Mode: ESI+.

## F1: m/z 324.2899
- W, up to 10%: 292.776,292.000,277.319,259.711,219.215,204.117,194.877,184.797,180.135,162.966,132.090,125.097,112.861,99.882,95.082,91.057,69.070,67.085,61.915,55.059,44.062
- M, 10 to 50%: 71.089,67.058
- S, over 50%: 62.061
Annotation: [M+H]+ of NAE 18:2, C20H37NO2 (rule-based lipid annotation). tR 118 s.
Peaks: 125.097: C8H13O+ (loss of C12H25NO); 62.061: C2H8NO+

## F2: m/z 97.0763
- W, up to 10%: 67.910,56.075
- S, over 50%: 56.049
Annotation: The ion is C5H9N2+. tR 139 s.
Peaks: 56.049: C3H6N+ (loss of C2H3N)

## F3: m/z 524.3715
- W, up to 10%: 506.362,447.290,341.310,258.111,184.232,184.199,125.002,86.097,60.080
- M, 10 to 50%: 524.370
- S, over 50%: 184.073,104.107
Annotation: Level 3: LPC 18:0 | C26H54NO7P | [M+H]+. The spectrum gives chain length, not branching or attachment site. tR 141 s.
Peaks: 524.370: C26H55NO7P+ precursor; 506.362: C26H53NO6P+ (loss of H2O); 184.073: C5H15NO4P+; 104.107: C5H14NO+; 86.097: C5H12N+

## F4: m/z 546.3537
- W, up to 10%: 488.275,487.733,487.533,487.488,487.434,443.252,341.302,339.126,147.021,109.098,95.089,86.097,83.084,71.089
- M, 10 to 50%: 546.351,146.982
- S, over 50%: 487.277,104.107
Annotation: Lipid LPC 18:0 (C26H54NO7P, [M+Na]+), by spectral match. Belongs to lysophosphatidylcholine. tR 142 s.
Peaks: 546.351: C26H54NNaO7P+ precursor; 487.277: C23H45NaO7P+ (loss of C3H9N); 146.982: C2H5NaO4P+; 104.107: C5H14NO+; 86.097: C5H12N+

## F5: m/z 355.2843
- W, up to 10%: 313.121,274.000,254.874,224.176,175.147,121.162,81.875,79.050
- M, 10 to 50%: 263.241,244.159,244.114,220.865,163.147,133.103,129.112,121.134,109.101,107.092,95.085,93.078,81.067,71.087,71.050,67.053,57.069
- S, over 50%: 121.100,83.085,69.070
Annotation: The ion is C21H39O4+. tR 143 s.
Peaks: 163.147: C12H19+ (loss of C9H20O4); 121.100: C9H13+; 109.101: C8H13+; 95.085: C7H11+; 83.085: C6H11+; 71.050: C4H7O+; 69.070: C5H9+; 67.053: C5H7+; 57.069: C4H9+

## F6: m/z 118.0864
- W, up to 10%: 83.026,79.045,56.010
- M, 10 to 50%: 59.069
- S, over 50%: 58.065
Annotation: The ion is C5H12NO2+. tR 145 s.
Peaks: 58.065: C3H8N+ (loss of C2H4O2)

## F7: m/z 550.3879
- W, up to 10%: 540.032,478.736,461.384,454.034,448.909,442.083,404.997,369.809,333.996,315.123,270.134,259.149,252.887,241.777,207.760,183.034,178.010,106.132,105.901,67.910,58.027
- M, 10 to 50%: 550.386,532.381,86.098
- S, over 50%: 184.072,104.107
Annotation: Lipid: LPC 20:1 (C28H56NO7P, [M+H]+). tR 152 s.
Peaks: 550.386: C28H57NO7P+ precursor; 184.072: C9H12O4+•; 104.107: C5H14NO+

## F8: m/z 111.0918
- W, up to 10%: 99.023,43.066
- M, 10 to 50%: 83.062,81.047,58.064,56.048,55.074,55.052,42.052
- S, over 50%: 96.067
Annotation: The ion is C6H11N2+. Likely class: Azoles. tR 165 s.
Peaks: 56.048: C3H6N+ (loss of C3H5N)

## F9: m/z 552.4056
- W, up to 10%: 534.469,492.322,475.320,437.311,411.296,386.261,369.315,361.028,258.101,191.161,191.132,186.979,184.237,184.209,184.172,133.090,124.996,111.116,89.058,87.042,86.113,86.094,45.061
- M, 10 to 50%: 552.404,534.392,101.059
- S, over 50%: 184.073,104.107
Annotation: LPC 20:0, C28H58NO7P, [M+H]+; lysophosphatidylcholine by its class-specific fragments. tR 187 s.
Peaks: 552.404: C28H59NO7P+ precursor; 534.392: C28H57NO6P+ (loss of H2O); 184.073: C5H15NO4P+; 111.116: C8H15+; 104.107: C5H14NO+; 101.059: C5H9O2+

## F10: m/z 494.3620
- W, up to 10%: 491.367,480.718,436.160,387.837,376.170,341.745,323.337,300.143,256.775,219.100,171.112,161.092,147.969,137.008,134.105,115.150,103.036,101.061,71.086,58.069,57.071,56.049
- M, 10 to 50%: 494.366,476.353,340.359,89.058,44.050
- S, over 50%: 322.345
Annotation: The ion is C25H53NO6P+. tR 201 s.
Peaks: 322.345: C22H44N+ (loss of C3H9O6P); 71.086: C5H11+; 44.050: C2H6N+

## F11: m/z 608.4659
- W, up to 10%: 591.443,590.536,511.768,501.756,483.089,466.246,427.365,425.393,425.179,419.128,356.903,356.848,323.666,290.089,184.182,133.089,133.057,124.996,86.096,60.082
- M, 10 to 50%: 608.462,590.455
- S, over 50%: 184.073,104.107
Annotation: Level 3: LPC 24:0 | C32H66NO7P | [M+H]+. tR 249 s.
Peaks: 608.462: C32H67NO7P+ precursor; 590.455: C32H65NO6P+ (loss of H2O); 184.073: C5H15NO4P+; 104.107: C5H14NO+; 86.096: C5H12N+

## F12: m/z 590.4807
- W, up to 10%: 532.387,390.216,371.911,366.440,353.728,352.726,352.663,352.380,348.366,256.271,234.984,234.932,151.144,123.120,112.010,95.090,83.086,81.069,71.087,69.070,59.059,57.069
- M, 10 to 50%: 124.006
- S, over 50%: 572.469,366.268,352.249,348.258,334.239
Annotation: Ion C33H68NO5S+, likely [M+H]+ of C33H67NO5S; structure open. Likely class: Fatty Acyls. tR 257 s.
Candidates for C33H67NO5S [M+H]+, with the chance of each: 2-(hexadecanoylamino)-3-hydroxyheptadecane-1-sulfonic acid, CCCCCCCCCCCCCCCC(=O)NC(CS(=O)(=O)O)C(O)CCCCCCCCCCCCCC 0.46; CC(C)CCCCCCCCCCCCC(=O)NC(CS(=O)(=O)O)C(O)CCCCCCCCCCCC(C)C (in silico) 0.04; other 0.50
Peaks: 572.469: C33H66NO4S+ (loss of H2O); 366.268: C18H40NO4S+; 352.249: C17H38NO4S+; 334.239: C17H36NO3S+; 124.006: C2H6NO3S+; 83.086: C6H11+; 57.069: C4H9+

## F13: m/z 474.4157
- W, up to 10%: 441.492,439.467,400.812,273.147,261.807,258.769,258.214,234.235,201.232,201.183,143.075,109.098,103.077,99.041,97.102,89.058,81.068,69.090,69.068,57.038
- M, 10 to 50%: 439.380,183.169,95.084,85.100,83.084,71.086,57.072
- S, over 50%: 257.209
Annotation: Level 3: DG 12:0_12:0 | C27H52O5 | [M+NH4]+. tR 261 s.
Peaks: 257.209: C15H29O3+; 85.100: C6H13+; 83.084: C6H11+; 71.086: C5H11+

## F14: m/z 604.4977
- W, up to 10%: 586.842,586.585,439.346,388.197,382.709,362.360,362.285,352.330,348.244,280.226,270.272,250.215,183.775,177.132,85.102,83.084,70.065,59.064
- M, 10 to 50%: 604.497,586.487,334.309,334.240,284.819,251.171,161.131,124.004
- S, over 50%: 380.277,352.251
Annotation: The ion is C34H70NO5S+. Likely class: Fatty Acyls. tR 269 s.
Peaks: 604.497: C34H70NO5S+ precursor; 586.487: C34H68NO4S+ (loss of H2O); 352.251: C17H38NO4S+; 334.240: C17H36NO3S+; 280.226: C17H30NO2+; 161.131: C12H17+; 85.102: C6H13+; 70.065: C4H8N+

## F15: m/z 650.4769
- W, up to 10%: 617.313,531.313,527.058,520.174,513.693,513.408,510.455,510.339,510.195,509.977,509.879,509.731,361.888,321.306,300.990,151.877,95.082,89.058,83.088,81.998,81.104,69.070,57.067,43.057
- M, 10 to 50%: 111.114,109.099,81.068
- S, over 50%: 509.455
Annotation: Lipid: PE 29:0 (C34H68NO8P, [M+H]+). tR 277 s.
Peaks: 509.455: C32H61O4+ (loss of C2H8NO4P)

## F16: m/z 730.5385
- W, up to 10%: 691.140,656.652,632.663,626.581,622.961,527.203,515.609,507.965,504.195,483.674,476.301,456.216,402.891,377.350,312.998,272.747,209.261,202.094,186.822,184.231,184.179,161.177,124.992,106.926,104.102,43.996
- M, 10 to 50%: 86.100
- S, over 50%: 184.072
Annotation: Fragments are those of a phosphatidylcholine. Mass fits PC 32:2, C40H76NO8P, as [M+H]+. tR 282 s.
Peaks: 184.072: C5H15NO4P+

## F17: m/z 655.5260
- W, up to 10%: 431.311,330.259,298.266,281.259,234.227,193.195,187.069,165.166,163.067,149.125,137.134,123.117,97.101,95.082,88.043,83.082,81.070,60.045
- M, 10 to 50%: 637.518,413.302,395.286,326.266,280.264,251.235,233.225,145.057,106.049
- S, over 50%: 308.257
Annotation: Ion C37H71N2O7+, likely [M+H]+ of C37H70N2O7; structure open. Likely class: Carboxylic acids and derivatives. tR 298 s.
Candidates for C37H70N2O7 [M+H]+, with the chance of each: CC(C)CCCCCCCCCCCC(=O)OC(CCCCCCCCCCCC(C)C)CC(=O)NCC(=O)NC(CO)C(=O)O 0.45; NAGlySer 15:0/17:0, CCCCCCCCCCCCCCC(=O)OC(CCCCCCCC)CCCCCCCC(=O)NCC(=O)NC(CO)C(=O)O 0.07; other 0.48
Peaks: 431.311: C22H43N2O6+; 413.302: C22H41N2O5+; 308.257: C19H34NO2+; 281.259: C17H33N2O+; 280.264: C18H34NO+; 233.225: C17H29+; 193.195: C14H25+; 123.117: C9H15+; 106.049: C3H8NO3+; 97.101: C7H13+; 81.070: C6H9+; 60.045: C2H6NO+

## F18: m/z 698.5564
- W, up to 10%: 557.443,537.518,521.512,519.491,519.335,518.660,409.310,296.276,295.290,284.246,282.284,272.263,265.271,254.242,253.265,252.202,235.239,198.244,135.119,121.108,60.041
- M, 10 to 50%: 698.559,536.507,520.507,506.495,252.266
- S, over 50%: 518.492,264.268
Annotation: [M+H]+ of HexCer 18:1;O2/16:1, C40H75NO8 (rule-based lipid annotation). tR 298 s.
Peaks: 698.559: C40H76NO8+ precursor; 520.507: C34H66NO2+ (loss of C6H10O6); 518.492: C34H64NO2+ (loss of C6H12O6); 264.268: C18H34N+

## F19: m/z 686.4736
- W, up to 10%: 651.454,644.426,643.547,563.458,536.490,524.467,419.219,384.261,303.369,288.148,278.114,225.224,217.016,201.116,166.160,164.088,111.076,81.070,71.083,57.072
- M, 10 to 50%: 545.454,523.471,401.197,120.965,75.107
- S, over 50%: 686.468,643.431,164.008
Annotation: Ion C35H70NNaO8P+, likely [M+Na]+ of C35H70NO8P; structure open. tR 300 s.
Peaks: 686.468: C35H70NNaO8P+ precursor; 644.426: C32H64NNaO8P+ (loss of C3H6); 643.431: C33H65NaO8P+ (loss of C2H5N); 545.454: C33H62NaO4+ (loss of C2H8NO4P); 419.219: C20H36O7P+; 166.160: C11H20N+; 164.008: C2H8NNaO4P+; 81.070: C6H9+

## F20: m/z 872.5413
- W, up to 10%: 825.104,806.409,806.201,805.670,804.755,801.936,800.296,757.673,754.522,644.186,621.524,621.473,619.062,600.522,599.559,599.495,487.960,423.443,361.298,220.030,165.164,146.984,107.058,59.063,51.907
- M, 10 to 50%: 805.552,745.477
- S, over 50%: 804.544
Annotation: No confident match or formula. tR 305 s.

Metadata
Source: Mus musculus
Method: Q-TOF positive mode, MS/MS, CSH column
Study: Metabolomics Workbench ST000321 - GNPS - Effects of LGG on current drinkers gut metabolism
